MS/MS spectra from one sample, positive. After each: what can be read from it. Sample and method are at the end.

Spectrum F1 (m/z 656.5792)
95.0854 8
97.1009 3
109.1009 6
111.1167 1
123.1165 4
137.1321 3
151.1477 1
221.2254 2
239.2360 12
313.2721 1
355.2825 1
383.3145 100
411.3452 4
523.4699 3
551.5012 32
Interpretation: Level 3: TG 36:0 | C39H74O6 | [M+NH4]+. RT = 3784 s.
Fragment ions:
95.0854 = C7H11+
109.1009 = C8H13+
123.1165 = C9H15+
239.2360 = C16H31O+
383.3145 = C23H43O4+
551.5012 = C35H67O4+

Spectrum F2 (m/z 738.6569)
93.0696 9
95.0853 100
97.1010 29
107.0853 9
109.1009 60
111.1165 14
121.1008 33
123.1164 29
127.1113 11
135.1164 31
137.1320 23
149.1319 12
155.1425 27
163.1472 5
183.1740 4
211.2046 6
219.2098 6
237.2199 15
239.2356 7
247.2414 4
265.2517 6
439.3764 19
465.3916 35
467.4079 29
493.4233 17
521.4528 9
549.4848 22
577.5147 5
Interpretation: Lipid: TG 42:1 (C45H84O6, [M+NH4]+). Sum composition; the individual chains are not resolved. RT = 3978 s.
Fragment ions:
93.0696 = C7H9+
95.0853 = C7H11+
97.1010 = C7H13+
107.0853 = C8H11+
109.1009 = C8H13+
111.1165 = C8H15+
121.1008 = C9H13+
123.1164 = C9H15+
127.1113 = C8H15O+
135.1164 = C10H15+
137.1320 = C10H17+
149.1319 = C11H17+
155.1425 = C10H19O+
163.1472 = C12H19+
183.1740 = C12H23O+
211.2046 = C14H27O+
219.2098 = C16H27+
237.2199 = C16H29O+
239.2356 = C16H31O+
265.2517 = C18H33O+
439.3764 = C27H51O4+
465.3916 = C29H53O4+
467.4079 = C29H55O4+
493.4233 = C31H57O4+
521.4528 = C33H61O4+
549.4848 = C35H65O4+
577.5147 = C37H69O4+

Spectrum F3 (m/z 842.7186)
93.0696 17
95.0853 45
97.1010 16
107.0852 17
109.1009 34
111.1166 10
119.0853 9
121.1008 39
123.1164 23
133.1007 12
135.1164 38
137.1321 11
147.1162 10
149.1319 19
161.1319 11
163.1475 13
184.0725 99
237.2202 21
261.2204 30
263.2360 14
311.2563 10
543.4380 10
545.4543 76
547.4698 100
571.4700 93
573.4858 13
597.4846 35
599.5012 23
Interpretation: Lipid: TG 50:5 (C53H92O6, [M+NH4]+). RT = 4031 s.
Fragment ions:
93.0696 = C7H9+
95.0853 = C7H11+
97.1010 = C7H13+
107.0852 = C8H11+
109.1009 = C8H13+
111.1166 = C8H15+
119.0853 = C9H11+
121.1008 = C9H13+
123.1164 = C9H15+
133.1007 = C10H13+
135.1164 = C10H15+
137.1321 = C10H17+
147.1162 = C11H15+
149.1319 = C11H17+
161.1319 = C12H17+
163.1475 = C12H19+
237.2202 = C16H29O+
261.2204 = C18H29O+
263.2360 = C18H31O+
311.2563 = C19H35O3+
543.4380 = C35H59O4+
545.4543 = C35H61O4+
547.4698 = C35H63O4+
571.4700 = C37H63O4+
573.4858 = C37H65O4+
597.4846 = C39H65O4+
599.5012 = C39H67O4+

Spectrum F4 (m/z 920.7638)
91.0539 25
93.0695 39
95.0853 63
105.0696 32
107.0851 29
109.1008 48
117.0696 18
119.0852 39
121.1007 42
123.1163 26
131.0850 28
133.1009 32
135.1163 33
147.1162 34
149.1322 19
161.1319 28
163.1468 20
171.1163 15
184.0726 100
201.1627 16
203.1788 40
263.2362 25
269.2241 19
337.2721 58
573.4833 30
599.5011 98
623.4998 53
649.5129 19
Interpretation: [M+NH4]+ of TG 56:8, C59H98O6 (rule-based lipid annotation). RT = 4085 s.
Fragment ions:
91.0539 = C7H7+
93.0695 = C7H9+
95.0853 = C7H11+
105.0696 = C8H9+
107.0851 = C8H11+
109.1008 = C8H13+
117.0696 = C9H9+
119.0852 = C9H11+
121.1007 = C9H13+
123.1163 = C9H15+
131.0850 = C10H11+
133.1009 = C10H13+
135.1163 = C10H15+
147.1162 = C11H15+
149.1322 = C11H17+
161.1319 = C12H17+
163.1468 = C12H19+
171.1163 = C13H15+
201.1627 = C15H21+
203.1788 = C15H23+
263.2362 = C18H31O+
337.2721 = C21H37O3+
599.5011 = C39H67O4+
623.4998 = C41H67O4+

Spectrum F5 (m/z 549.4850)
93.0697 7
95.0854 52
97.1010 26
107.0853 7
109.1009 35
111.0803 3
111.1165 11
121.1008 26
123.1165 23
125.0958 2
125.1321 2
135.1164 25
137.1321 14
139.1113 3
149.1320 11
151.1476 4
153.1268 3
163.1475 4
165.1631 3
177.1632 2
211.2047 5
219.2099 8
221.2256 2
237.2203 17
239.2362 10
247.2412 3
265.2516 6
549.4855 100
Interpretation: Ion formula C35H65O4+; adduct and structure open. Class: Glycerolipids. Confidence 0.99. RT = 4126 s.
Fragment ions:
93.0697 = C7H9+
95.0854 = C7H11+
97.1010 = C7H13+
107.0853 = C8H11+
109.1009 = C8H13+
111.0803 = C7H11O+
111.1165 = C8H15+
121.1008 = C9H13+
123.1165 = C9H15+
125.1321 = C9H17+
135.1164 = C10H15+
137.1321 = C10H17+
139.1113 = C9H15O+
149.1320 = C11H17+
151.1476 = C11H19+
153.1268 = C10H17O+
163.1475 = C12H19+
165.1631 = C12H21+
211.2047 = C14H27O+
219.2099 = C16H27+
237.2203 = C16H29O+
239.2362 = C16H31O+
247.2412 = C18H31+
265.2516 = C18H33O+
549.4855 = C35H65O4+ (precursor)

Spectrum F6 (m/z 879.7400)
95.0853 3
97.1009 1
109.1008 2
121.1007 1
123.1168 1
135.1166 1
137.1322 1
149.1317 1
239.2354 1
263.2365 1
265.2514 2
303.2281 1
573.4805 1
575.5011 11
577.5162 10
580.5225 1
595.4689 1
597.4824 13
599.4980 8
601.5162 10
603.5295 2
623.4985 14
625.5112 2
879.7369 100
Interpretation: Likely formula C55H100O6 ([M+Na]+, ion C55H100NaO6+). Class: Glycerolipids. Confidence 0.98. RT = 4206 s.
Fragment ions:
95.0853 = C7H11+
97.1009 = C7H13+
109.1008 = C8H13+
121.1007 = C9H13+
123.1168 = C9H15+
135.1166 = C10H15+
137.1322 = C10H17+
239.2354 = C16H31O+
263.2365 = C18H31O+
265.2514 = C18H33O+
303.2281 = C18H32NaO2+
595.4689 = C37H64NaO4+
597.4824 = C37H66NaO4+
599.4980 = C37H68NaO4+
603.5295 = C37H72NaO4+
623.4985 = C39H68NaO4+
879.7369 = C55H100NaO6+ (precursor)

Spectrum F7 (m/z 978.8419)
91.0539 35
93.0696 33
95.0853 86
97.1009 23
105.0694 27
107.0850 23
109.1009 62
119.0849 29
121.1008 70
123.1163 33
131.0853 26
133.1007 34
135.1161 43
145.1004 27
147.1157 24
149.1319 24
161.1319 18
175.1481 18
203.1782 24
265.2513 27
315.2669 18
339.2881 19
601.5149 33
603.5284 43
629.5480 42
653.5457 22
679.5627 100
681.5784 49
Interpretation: Level 3: TG 60:7 | C63H108O6 | [M+NH4]+. RT = 4226 s.
Fragment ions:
91.0539 = C7H7+
93.0696 = C7H9+
95.0853 = C7H11+
97.1009 = C7H13+
105.0694 = C8H9+
107.0850 = C8H11+
109.1009 = C8H13+
119.0849 = C9H11+
121.1008 = C9H13+
123.1163 = C9H15+
131.0853 = C10H11+
133.1007 = C10H13+
135.1161 = C10H15+
145.1004 = C11H13+
147.1157 = C11H15+
149.1319 = C11H17+
161.1319 = C12H17+
175.1481 = C13H19+
203.1782 = C15H23+
265.2513 = C18H33O+
315.2669 = C22H35O+
339.2881 = C21H39O3+
601.5149 = C39H69O4+
629.5480 = C41H73O4+
653.5457 = C43H73O4+
679.5627 = C45H75O4+
681.5784 = C45H77O4+

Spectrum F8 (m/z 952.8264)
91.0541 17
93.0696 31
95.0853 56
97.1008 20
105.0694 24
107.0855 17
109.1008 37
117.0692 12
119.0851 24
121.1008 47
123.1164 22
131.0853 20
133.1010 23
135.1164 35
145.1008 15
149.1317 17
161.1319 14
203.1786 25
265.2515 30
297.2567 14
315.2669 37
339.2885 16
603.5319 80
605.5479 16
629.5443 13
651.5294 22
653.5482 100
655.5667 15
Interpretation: [M+NH4]+ of TG 58:6, C61H106O6 (rule-based lipid annotation). Sum composition; the individual chains are not resolved. RT = 4228 s.
Fragment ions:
91.0541 = C7H7+
93.0696 = C7H9+
95.0853 = C7H11+
97.1008 = C7H13+
105.0694 = C8H9+
107.0855 = C8H11+
109.1008 = C8H13+
117.0692 = C9H9+
119.0851 = C9H11+
121.1008 = C9H13+
123.1164 = C9H15+
131.0853 = C10H11+
133.1010 = C10H13+
135.1164 = C10H15+
145.1008 = C11H13+
149.1317 = C11H17+
161.1319 = C12H17+
203.1786 = C15H23+
265.2515 = C18H33O+
297.2567 = C22H33+
315.2669 = C22H35O+
339.2885 = C21H39O3+
603.5319 = C39H71O4+
605.5479 = C39H73O4+
653.5482 = C43H73O4+
655.5667 = C43H75O4+

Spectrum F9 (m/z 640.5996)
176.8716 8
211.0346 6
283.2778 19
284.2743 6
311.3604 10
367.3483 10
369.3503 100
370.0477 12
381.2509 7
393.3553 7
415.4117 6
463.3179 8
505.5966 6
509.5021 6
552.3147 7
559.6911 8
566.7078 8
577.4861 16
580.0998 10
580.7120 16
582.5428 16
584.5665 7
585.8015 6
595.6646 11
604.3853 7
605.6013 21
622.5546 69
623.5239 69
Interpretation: CE 16:1, C43H74O2, [M+NH4]+; cholesteryl ester by its class-specific fragments. The chain is known only by its carbons and double bonds. RT = 4309 s.
Fragment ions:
369.3503 = C27H45+

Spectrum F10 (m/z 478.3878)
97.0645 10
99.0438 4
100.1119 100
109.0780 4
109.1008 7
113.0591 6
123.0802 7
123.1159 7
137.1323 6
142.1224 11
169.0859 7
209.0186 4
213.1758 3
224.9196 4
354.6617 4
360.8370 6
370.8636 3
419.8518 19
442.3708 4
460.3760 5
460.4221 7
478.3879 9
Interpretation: Precursor ion composition C29H52NO4+; no structure assigned. RT = 4484 s.
Fragment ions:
97.0645 = C6H9O+
100.1119 = C6H14N+
109.1008 = C8H13+
113.0591 = C6H9O2+
123.0802 = C8H11O+
123.1159 = C9H15+
137.1323 = C10H17+
142.1224 = C8H16NO+
169.0859 = C9H13O3+
460.3760 = C29H50NO3+
478.3879 = C29H52NO4+ (precursor)

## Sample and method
Sample origin: Mus musculus
Mass spectrometer: LTQ Orbitrap Velos
Study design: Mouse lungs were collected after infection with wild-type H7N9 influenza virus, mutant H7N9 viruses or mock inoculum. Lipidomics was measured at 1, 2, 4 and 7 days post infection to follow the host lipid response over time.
Material: lung
Treatment: mock infection (PBS)
Method: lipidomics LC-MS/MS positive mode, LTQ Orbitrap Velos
Time: 4 days
Project: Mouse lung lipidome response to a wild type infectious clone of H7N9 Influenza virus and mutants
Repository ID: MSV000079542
